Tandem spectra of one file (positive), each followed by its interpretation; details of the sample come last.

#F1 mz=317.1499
m/z 154.086 [1.00](C8H12NO2+) 108.081 [0.19](C7H10N+) 120.081 [0.18](C8H10N+) 86.097 [0.15](C5H12N+) 70.065 [0.08](C4H8N+) 136.076 [0.07](C8H10NO+) 212.143 [0.05](C15H18N+) 84.081 [0.05](C5H10N+) 157.134 [0.05] 110.096 [0.05](C7H12N+)
What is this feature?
Ion C17H21N2O4+; neutral C17H20N2O4, RDBE 9; structure open. Retention time: 2.8 min.

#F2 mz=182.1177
m/z 182.118 [1.00](precursor) 165.091 [0.39](C10H13O2+ (NH3 lost)) 164.107 [0.27](C10H14NO+ (H2O lost)) 124.076 [0.18](C7H10NO+ (C3H6O lost)) 93.070 [0.15](C7H9+ (C3H7NO2 lost)) 153.091 [0.12](C9H13O2+ (CH3N lost)) 136.076 [0.06](C8H10NO+ (C2H6O lost)) 123.080 [0.04](C8H11O+ (C2H5NO lost)) 136.112 [0.04](C9H14N+ (CH2O2 lost)) 137.060 [0.04](C8H9O2+ (C2H7N lost))
Annotation?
Composition C10H16NO2+; not identified further. Retention time: 2.8 min.

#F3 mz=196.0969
m/z 196.097 [1.00](precursor) 108.081 [0.53](C7H10N+ (C3H4O3 lost)) 136.076 [0.26](C8H10NO+ (C2H4O2 lost)) 140.071 [0.04](C7H10NO2+ (C3H4O lost)) 150.091 [0.04](C9H12NO+ (CH2O2 lost)) 137.084 [0.04] 168.102 [0.03](C9H14NO2+ (CO lost)) 164.070 [0.02](C9H10NO2+ (CH4O lost)) 178.123 [0.02] 55.018 [0.02]
Identity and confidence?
Composition C10H14NO3+; not identified further. Retention time: 2.8 min.

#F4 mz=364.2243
m/z 72.081 [1.00](C4H10N+) 171.149 [0.59](C9H19N2O+) 86.097 [0.53](C5H12N+) 70.065 [0.25](C4H8N+) 84.081 [0.23](C5H10N+) 120.081 [0.22](C8H10N+) 199.144 [0.21](C10H19N2O2+) 143.118 [0.17](C7H15N2O+) 364.224 [0.12](precursor) 129.102 [0.12](C6H13N2O+)
What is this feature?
Ion C19H30N3O4+, likely [M+H]+ of C19H29N3O4; structure open. Likely class: Polypeptides. Retention time: 2.8 min.
Structure candidates for C19H29N3O4 [M+H]+, most likely first: 18% Val-Val-Phe, CC(C)C(N)C(=O)NC(C(=O)NC(Cc1ccccc1)C(=O)O)C(C)C; 82% not listed

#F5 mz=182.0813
m/z 136.076 [1.00](C8H10NO+ (CH2O2 lost)) 164.071 [0.69] 123.044 [0.14](C7H7O2+ (C2H5NO lost)) 165.055 [0.12](C9H9O3+ (NH3 lost)) 119.049 [0.09](C8H7O+ (CH5NO2 lost)) 147.044 [0.07](C9H7O2+ (H2O + NH3 lost)) 165.091 [0.06] 91.054 [0.03](C7H7+ (C2H5NO3 lost)) 182.081 [0.03](precursor) 153.091 [0.02]
Best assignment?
Level 3: C9H11NO3 | [M+H]+ | Tyrosine or isomer | C(c1ccc(O)cc1)C(N)C(=O)O. Belongs to Organic acids and derivatives / Carboxylic acids and derivatives. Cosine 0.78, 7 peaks. Retention time: 2.9 min.

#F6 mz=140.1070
m/z 140.107 [1.00](precursor) 122.096 [0.11](C8H12N+ (H2O lost)) 95.085 [0.11](C7H11+ (CH3NO lost)) 112.076 [0.10](C6H10NO+ (C2H4 lost)) 123.080 [0.10](C8H11O+ (NH3 lost)) 111.068 [0.08] 55.055 [0.02](C4H7+ (C4H7NO lost)) 84.044 [0.02](C4H6NO+ (C4H8 lost)) 105.070 [0.02](C8H9+ (H2O + NH3 lost)) 112.112 [0.01](C7H14N+ (CO lost))
What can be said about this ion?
Composition C8H14NO+; not identified further. Retention time: 2.9 min.

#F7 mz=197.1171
m/z 179.107 [1.00](C11H15O2+ (H2O lost)) 197.117 [0.79](precursor) 135.117 [0.56](C10H15+ (CH2O3 lost)) 107.085 [0.40](C8H11+ (C3H6O3 lost)) 133.101 [0.38] 161.096 [0.30](C11H13O+ (2 H2O lost)) 93.070 [0.11](C7H9+) 105.070 [0.06](C8H9+ (C3H8O3 lost)) 151.112 [0.05](C10H15O+ (CH2O2 lost)) 119.085 [0.05](C9H11+ (C2H6O3 lost))
Identity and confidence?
[M+H]+ of Loliolide (C11H16O3); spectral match. O=C1C=C2C(C)(C)CC(O)CC2(C)O1. Class: Organoheterocyclic compounds / Benzofurans. Retention time: 3.0 min.

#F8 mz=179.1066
m/z 179.107 [1.00](precursor) 133.101 [0.42] 107.086 [0.23](C8H11+ (C3H4O2 lost)) 161.096 [0.22](C11H13O+ (H2O lost)) 105.070 [0.12](C8H9+ (C3H6O2 lost)) 93.070 [0.09](C7H9+ (C4H6O2 lost)) 119.085 [0.06](C9H11+ (C2H4O2 lost)) 91.054 [0.06](C7H7+ (C4H8O2 lost)) 121.065 [0.05](C8H9O+ (C3H6O lost)) 137.096 [0.04](C9H13O+ (C2H2O lost))
Identity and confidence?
Composition C11H15O2+; not identified further. Retention time: 3.0 min.

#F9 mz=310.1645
m/z 134.096 [1.00](C9H12N+) 180.102 [0.48](C10H14NO2+) 86.096 [0.46](C5H12N+) 162.091 [0.40](C10H12NO+) 70.065 [0.39](C4H8N+) 310.165 [0.34](precursor) 84.081 [0.31](C5H10N+) 120.081 [0.31](C8H10N+) 179.094 [0.29](C10H13NO2+•) 106.065 [0.23](C7H8N+)
Best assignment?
Composition C16H24NO5+; not identified further. Retention time: 3.0 min.

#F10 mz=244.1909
m/z 244.191 [1.00](precursor) 198.149 [0.28](C11H20NO2+ (C2H6O lost)) 142.086 [0.28](C7H12NO2+) 111.044 [0.13](C6H7O2+) 70.065 [0.11](C4H8N+) 84.081 [0.11](C5H10N+) 124.076 [0.10](C7H10NO+) 152.143 [0.10](C10H18N+ (C3H8O3 lost)) 130.086 [0.09](C6H12NO2+) 128.070 [0.07](C6H10NO2+)
Annotation?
Ion C13H26NO3+, likely [M+H]+ of C13H25NO3; structure open. Retention time: 3.0 min.

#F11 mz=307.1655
m/z 164.071 [1.00](C9H10NO2+) 138.091 [0.36](C8H12NO+) 182.081 [0.26](C9H12NO3+) 152.071 [0.18](C8H10NO2+) 136.076 [0.13](C8H10NO+) 170.081 [0.06](C8H12NO3+) 124.076 [0.05](C7H10NO+) 153.041 [0.05] 126.091 [0.05](C7H12NO+) 289.155 [0.04](C16H21N2O3+ (H2O lost))
What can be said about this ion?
Composition C16H23N2O4+; not identified further. Retention time: 3.0 min.

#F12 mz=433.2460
m/z 120.081 [1.00](C8H10N+) 116.071 [0.59](C5H10NO2+) 86.097 [0.41](C5H12N+) 263.139 [0.34](C14H19N2O3+) 84.081 [0.32](C5H10N+) 143.118 [0.31](C7H15N2O+) 70.065 [0.31](C4H8N+) 171.113 [0.29](C8H15N2O2+) 155.118 [0.26](C8H15N2O+) 110.096 [0.22](C7H12N+)
Best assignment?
Ion C22H33N4O5+, likely [M+H]+ of C22H32N4O5; structure open. Likely class: Polypeptides. Retention time: 3.0 min.
Structure candidates for C22H32N4O5 [M+H]+, most likely first: 14% CC(N)C(=O)NC(C(=O)NC(Cc1ccccc1)C(=O)N1CCCC1C(=O)O)C(C)C (in silico); 86% not listed

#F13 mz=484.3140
m/z 229.155 [1.00](C11H21N2O3+) 70.065 [0.95](C4H8N+) 84.081 [0.57](C5H10N+) 72.081 [0.53](C4H10N+) 86.097 [0.53](C5H12N+) 129.102 [0.37](C6H13N2O+) 120.081 [0.21](C8H10N+) 104.053 [0.11] 155.118 [0.11](C8H15N2O+) 56.050 [0.10](C3H6N+)
What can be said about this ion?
Ion C23H42N5O6+, likely [M+H]+ of C23H41N5O6; structure open. Likely class: Polypeptides. Retention time: 3.0 min.

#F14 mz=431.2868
m/z 86.096 [1.00](C5H12N+) 72.081 [0.73](C4H10N+) 120.081 [0.70](C8H10N+) 173.129 [0.60](C8H17N2O2+) 291.106 [0.43] 201.123 [0.37](C9H17N2O3+) 129.102 [0.36](C6H13N2O+) 70.065 [0.28](C4H8N+) 231.170 [0.27](C11H23N2O3+) 84.081 [0.20](C5H10N+)
What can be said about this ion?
Ion C20H39N4O6+, likely [M+H]+ of C20H38N4O6; structure open. Retention time: 3.1 min.

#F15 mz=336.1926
m/z 143.118 [1.00](C7H15N2O+) 86.097 [0.82](C5H12N+) 120.081 [0.60](C8H10N+) 166.086 [0.40](C9H12NO2+) 171.113 [0.15](C8H15N2O2+) 154.086 [0.12](C8H12NO2+) 70.065 [0.10](C4H8N+) 84.081 [0.10](C5H10N+) 129.102 [0.08](C6H13N2O+) 128.071 [0.06](C6H10NO2+)
What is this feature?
Ion C17H26N3O4+, likely [M+H]+ of C17H25N3O4; structure open. Retention time: 3.1 min.
Structure candidates for C17H25N3O4 [M+H]+, most likely first: 20% Gly-Leu-Phe, CC(C)CC(NC(=O)CN)C(=O)NC(Cc1ccccc1)C(=O)O; 5% Leu-Gly-Phe, CC(C)CC(N)C(=O)NCC(=O)NC(Cc1ccccc1)C(=O)O; 4% Val-Ala-Phe, CC(NC(=O)C(N)C(C)C)C(=O)NC(Cc1ccccc1)C(=O)O; 71% not listed

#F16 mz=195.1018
m/z 111.044 [1.00](C6H7O2+ (C5H8O lost)) 149.096 [0.95](C10H13O+ (CH2O2 lost)) 195.101 [0.58](precursor) 131.086 [0.55](C10H11+ (CH2O2 + H2O lost)) 177.091 [0.30](C11H13O2+ (H2O lost)) 151.112 [0.29](C10H15O+ (CO2 lost)) 107.085 [0.28](C8H11+ (C3H4O3 lost)) 121.101 [0.27] 135.080 [0.24](C9H11O+ (C2H4O2 lost)) 93.070 [0.23](C7H9+)
What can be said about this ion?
Composition C11H15O3+; not identified further. Retention time: 3.1 min.

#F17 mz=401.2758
m/z 72.081 [1.00](C4H10N+) 86.096 [0.52](C5H12N+) 143.118 [0.49](C7H15N2O+) 171.113 [0.30](C8H15N2O2+) 231.170 [0.26](C11H23N2O3+) 70.065 [0.14](C4H8N+) 120.081 [0.11](C8H10N+) 270.181 [0.08](C13H24N3O3+) 129.102 [0.08](C6H13N2O+) 225.159 [0.06](C12H21N2O2+)
What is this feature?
Ion C19H37N4O5+, likely [M+H]+ of C19H36N4O5; structure open. Likely class: Polypeptides. Retention time: 3.1 min.

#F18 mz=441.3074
m/z 70.065 [1.00](C4H8N+) 86.097 [0.87](C5H12N+) 229.155 [0.71](C11H21N2O3+) 120.081 [0.70](C8H10N+) 72.081 [0.24](C4H10N+) 110.071 [0.23](C5H8N3+) 166.086 [0.21](C9H12NO2+) 185.165 [0.17](C10H21N2O+) 213.160 [0.16](C11H21N2O2+) 84.081 [0.15](C5H10N+)
Which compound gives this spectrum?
Ion C22H41N4O5+, likely [M+H]+ of C22H40N4O5; structure open. Likely class: Polypeptides. Retention time: 3.1 min.

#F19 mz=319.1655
m/z 301.155 [1.00](C17H21N2O3+ (H2O lost)) 257.165 [0.97](C16H21N2O+ (CH2O3 lost)) 319.165 [0.91](precursor) 283.144 [0.30](C17H19N2O2+ (2 H2O lost)) 246.136 [0.24](C14H18N2O2+•) 247.144 [0.13](C14H19N2O2+ (C3H4O2 lost)) 120.081 [0.10](C8H10N+) 256.133 [0.09](C16H18NO2+ (CH5NO2 lost)) 164.071 [0.09](C9H10NO2+) 162.091 [0.07](C10H12NO+)
What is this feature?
Ion C17H23N2O4+, likely [M+H]+ of C17H22N2O4; structure open. Retention time: 3.1 min.

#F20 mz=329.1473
m/z 329.148 [1.00](precursor) 70.065 [0.32](C4H8N+) 86.097 [0.20](C5H12N+) 84.081 [0.15](C5H10N+) 191.055 [0.12](C8H10NNaO3+•) 72.081 [0.10](C4H10N+) 143.081 [0.10](C6H11N2O2+) 120.081 [0.08](C8H10N+) 170.137 [0.06] 132.042 [0.06](C6H7NNaO+)
Annotation?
Composition C16H22N2NaO4+; not identified further. Another ion of the same compound would help confirm this. Retention time: 3.1 min.

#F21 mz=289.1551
m/z 164.071 [1.00](C9H10NO2+) 186.128 [0.91](C13H16N+) 289.155 [0.74](precursor) 98.096 [0.65](C6H12N+) 243.149 [0.61](C15H19N2O+ (CH2O2 lost)) 271.143 [0.52](C16H19N2O2+ (H2O lost)) 144.102 [0.47](C7H14NO2+) 136.075 [0.35](C8H10NO+) 130.065 [0.31](C9H8N+) 272.164 [0.31]
What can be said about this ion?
Composition C16H21N2O3+; not identified further. Retention time: 3.1 min.

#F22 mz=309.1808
m/z 126.091 [1.00](C7H12NO+) 291.170 [0.63](C16H23N2O3+ (H2O lost)) 83.086 [0.36](C6H11+) 166.086 [0.33](C9H12NO2+) 55.055 [0.12](C4H7+) 153.041 [0.10] 309.185 [0.08] 86.096 [0.05](C5H12N+) 137.046 [0.05] 84.081 [0.03]
Which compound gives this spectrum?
Best ion formula, uncertain: C16H25N2O4+. Another ion of the same compound would help confirm this. Retention time: 3.2 min.

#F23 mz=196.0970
m/z 196.097 [1.00](precursor) 108.081 [0.88](C7H10N+ (C3H4O3 lost)) 136.076 [0.17](C8H10NO+ (C2H4O2 lost)) 168.102 [0.09](C9H14NO2+ (CO lost)) 150.091 [0.06](C9H12NO+ (CH2O2 lost)) 140.070 [0.04](C7H10NO2+ (C3H4O lost)) 178.123 [0.02] 55.018 [0.02] 137.084 [0.02] 150.128 [0.02]
Best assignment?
Composition C10H14NO3+; not identified further. Retention time: 3.2 min.

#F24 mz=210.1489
m/z 192.138 [1.00](C12H18NO+ (H2O lost)) 164.143 [0.61](C11H18N+ (CH2O2 lost)) 210.149 [0.60](precursor) 140.071 [0.42](C7H10NO2+ (C5H10 lost)) 150.091 [0.14](C9H12NO+ (C3H8O lost)) 137.083 [0.11](C8H11NO+•) 122.096 [0.08](C8H12N+ (C4H8O2 lost)) 94.065 [0.08](C6H8N+) 96.081 [0.06](C6H10N+) 136.076 [0.05](C8H10NO+ (C4H10O lost))
What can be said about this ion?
Ion C12H20NO2+, likely [M+H]+ of C12H19NO2; structure open. Retention time: 3.2 min.

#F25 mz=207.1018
m/z 163.075 [1.00](C10H11O2+ (C2H4O lost)) 137.060 [0.70](C8H9O2+ (C4H6O lost)) 207.101 [0.47](precursor) 149.060 [0.39](C9H9O2+ (C3H6O lost)) 135.080 [0.21](C9H11O+ (C3H4O2 lost)) 107.086 [0.14](C8H11+) 109.065 [0.14](C7H9O+ (C5H6O2 lost)) 133.101 [0.12] 151.112 [0.11](C10H15O+ (C2O2 lost)) 105.070 [0.10](C8H9+)
Identity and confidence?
Composition C12H15O3+; not identified further. Retention time: 3.2 min.

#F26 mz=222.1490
m/z 222.149 [1.00](precursor) 178.159 [0.40](C12H20N+ (CO2 lost)) 150.128 [0.37](C10H16N+ (C3H4O2 lost)) 176.143 [0.30](C12H18N+ (CH2O2 lost)) 122.096 [0.29](C8H12N+) 120.081 [0.28](C8H10N+) 166.086 [0.21](C9H12NO2+ (C4H8 lost)) 93.070 [0.14](C7H9+) 134.096 [0.10](C9H12N+ (C4H8O2 lost)) 204.138 [0.09](C13H18NO+ (H2O lost))
Best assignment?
Composition C13H20NO2+; not identified further. Retention time: 3.3 min.

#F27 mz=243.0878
m/z 243.088 [1.00](precursor) 172.087 [0.20](C10H10N3+ (C2HNO2 lost)) 216.077 [0.16](C11H10N3O2+ (HCN lost)) 200.082 [0.03](C11H10N3O+ (HNCO lost)) 197.115 [0.03] 198.066 [0.02](C11H8N3O+ (CH3NO lost)) 225.111 [0.02] 86.097 [0.02] 199.131 [0.02] 218.093 [0.02]
Best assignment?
C12H10N4O2, [M+H]+: lumichrome or an isomer (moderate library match). Cc1cc2nc3[nH]c(=O)[nH]c(=O)c3nc2cc1C. Class: Organoheterocyclic compounds / Pteridines and derivatives. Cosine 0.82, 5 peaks. Retention time: 3.3 min.

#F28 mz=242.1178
m/z 242.118 [1.00](precursor) 196.112 [0.92](C14H14N+ (CH2O2 lost)) 198.128 [0.60](C14H16N+ (CO2 lost)) 224.107 [0.48](C15H14NO+ (H2O lost)) 170.096 [0.41](C12H12N+ (C3H4O2 lost)) 168.081 [0.33](C12H10N+ (C3H6O2 lost)) 91.054 [0.21](C7H7+) 169.101 [0.13](C13H13+ (C2H3NO2 lost)) 181.088 [0.11](C13H11N+•) 179.086 [0.10](C14H11+ (CH5NO2 lost))
What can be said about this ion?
Ion C15H16NO2+, likely [M+H]+ of C15H15NO2; structure open. Retention time: 3.3 min.

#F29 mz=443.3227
m/z 86.096 [1.00](C5H12N+) 72.081 [0.93](C4H10N+) 213.160 [0.58](C11H21N2O2+) 185.165 [0.55](C10H21N2O+) 231.170 [0.36](C11H23N2O3+) 70.065 [0.22](C4H8N+) 171.149 [0.19](C9H19N2O+) 120.081 [0.15](C8H10N+) 199.144 [0.14](C10H19N2O2+) 245.186 [0.12](C12H25N2O3+)
Annotation?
Ion C22H43N4O5+, likely [M+H]+ of C22H42N4O5; structure open. Likely class: Polypeptides. Retention time: 3.3 min.

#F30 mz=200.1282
m/z 126.091 [1.00](C7H12NO+ (C3H6O2 lost)) 200.128 [0.35](precursor) 83.086 [0.23](C6H11+) 55.055 [0.08](C4H7+)
Which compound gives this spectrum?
Composition C10H18NO3+; not identified further. Retention time: 3.3 min.

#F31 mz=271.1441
m/z 225.139 [1.00](C15H17N2+ (CH2O2 lost)) 271.144 [0.47](precursor) 253.134 [0.18](C16H17N2O+ (H2O lost)) 243.149 [0.16](C15H19N2O+ (CO lost)) 197.108 [0.08](C13H13N2+ (C3H6O2 lost)) 84.081 [0.04] 86.097 [0.03] 110.071 [0.03] 70.065 [0.02]
Which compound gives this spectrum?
Ion C16H19N2O2+, likely [M+H]+ of C16H18N2O2; structure open. Retention time: 3.3 min.

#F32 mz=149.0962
m/z 149.096 [1.00](precursor) 93.070 [0.36](C7H9+ (C3H4O lost)) 79.054 [0.18](C6H7+ (C4H6O lost)) 121.101 [0.18] 105.070 [0.13](C8H9+ (C2H4O lost)) 55.018 [0.12](C3H3O+ (C7H10 lost)) 131.085 [0.11](C10H11+ (H2O lost)) 107.085 [0.11](C8H11+ (C2H2O lost)) 91.054 [0.05](C7H7+ (C3H6O lost)) 67.055 [0.04](C5H7+ (C5H6O lost))
What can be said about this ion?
Composition C10H13O+; not identified further. Retention time: 3.3 min.
Structure candidates for C10H14O2 [M+H-H2O]+, most likely first: 4% 4-cyclohexa-1,5-dien-1-ylbutanoic acid, O=C(O)CCCC1=CCCC=C1; 96% not listed

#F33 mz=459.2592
m/z 169.134 [1.00](C9H17N2O+) 197.128 [0.66](C10H17N2O2+) 86.097 [0.55](C5H12N+) 116.071 [0.50](C5H10NO2+) 120.081 [0.40](C8H10N+) 263.139 [0.36](C14H19N2O3+) 98.096 [0.30](C6H12N+) 70.065 [0.29](C4H8N+) 72.081 [0.14](C4H10N+) 187.144 [0.13](C9H19N2O2+)
Which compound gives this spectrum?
Ion C24H35N4O5+, likely [M+H]+ of C24H34N4O5; structure open. Likely class: Polypeptides. Retention time: 3.3 min.
Structure candidates for C24H34N4O5 [M+H]+, most likely first: 18% CC(C)C(N)C(=O)N1CCCC1C(=O)NC(Cc1ccccc1)C(=O)N1CCCC1C(=O)O (in silico); 82% not listed

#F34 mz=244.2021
m/z 244.202 [1.00](precursor) 198.185 [0.20] 97.076 [0.19](C5H9N2+) 70.065 [0.16](C4H8N+) 209.165 [0.10](C12H21N2O+ (H2O + NH3 lost)) 200.201 [0.09] 184.169 [0.08](C11H22NO+ (CH4N2O lost)) 84.081 [0.07](C5H10N+) 194.117 [0.06] 99.080 [0.05]
Which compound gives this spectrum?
Formula only (level 4): C12H25N3O2, [M+H]+. Retention time: 3.3 min.

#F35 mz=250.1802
m/z 114.128 [1.00](C7H16N+) 250.180 [0.53](precursor) 58.066 [0.18](C3H8N+) 107.049 [0.08](C7H7O+) 84.081 [0.04](C5H10N+) 91.054 [0.04] 135.081 [0.03] 70.065 [0.03] 86.097 [0.03] 88.112 [0.03]
Best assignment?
Ion C15H24NO2+, likely [M+H]+ of C15H23NO2; structure open. Retention time: 3.4 min.

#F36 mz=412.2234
m/z 120.081 [1.00](C8H10N+) 219.149 [0.50](C13H19N2O+) 72.081 [0.42](C4H10N+) 70.065 [0.34](C4H8N+) 86.097 [0.27](C5H12N+) 84.081 [0.15](C5H10N+) 166.086 [0.10](C9H12NO2+) 370.214 [0.07] 129.103 [0.07](C6H13N2O+) 136.075 [0.06](C8H10NO+)
Identity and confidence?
Ion C23H30N3O4+, likely [M+H]+ of C23H29N3O4; structure open. Retention time: 3.4 min.
Structure candidates for C23H29N3O4 [M+H]+, most likely first: 8% Val-Phe-Phe, CC(C)C(N)C(=O)NC(Cc1ccccc1)C(=O)NC(Cc1ccccc1)C(=O)O; 4% Phe-Val-Phe, CC(C)C(NC(=O)C(N)Cc1ccccc1)C(=O)NC(Cc1ccccc1)C(=O)O; 88% not listed

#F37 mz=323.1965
m/z 168.102 [1.00](C9H14NO2+) 108.081 [0.75](C7H10N+) 180.102 [0.15](C10H14NO2+) 166.086 [0.14](C9H12NO2+) 132.081 [0.12](C9H10N+) 156.102 [0.10](C8H14NO2+) 86.097 [0.10](C5H12N+) 220.112 [0.09](C16H14N+) 70.065 [0.08](C4H8N+) 150.092 [0.07](C9H12NO+)
Which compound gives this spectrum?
Best ion formula, uncertain: C17H27N2O4+. Retention time: 3.4 min.

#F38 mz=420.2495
m/z 420.249 [1.00](precursor) 295.165 [0.43](C15H23N2O4+) 168.102 [0.42](C9H14NO2+) 72.081 [0.38](C4H10N+) 249.160 [0.34](C14H21N2O2+) 194.105 [0.32](C10H14N2O2+•) 277.155 [0.24](C15H21N2O3+) 86.096 [0.20](C5H12N+) 321.181 [0.19](C17H25N2O4+ (C5H9NO lost)) 70.065 [0.15](C4H8N+)
Which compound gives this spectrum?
Composition C22H34N3O5+; not identified further. Retention time: 3.5 min.

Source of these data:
Source given for the study: environmental samples
Mass spectrometer: Q Exactive
Study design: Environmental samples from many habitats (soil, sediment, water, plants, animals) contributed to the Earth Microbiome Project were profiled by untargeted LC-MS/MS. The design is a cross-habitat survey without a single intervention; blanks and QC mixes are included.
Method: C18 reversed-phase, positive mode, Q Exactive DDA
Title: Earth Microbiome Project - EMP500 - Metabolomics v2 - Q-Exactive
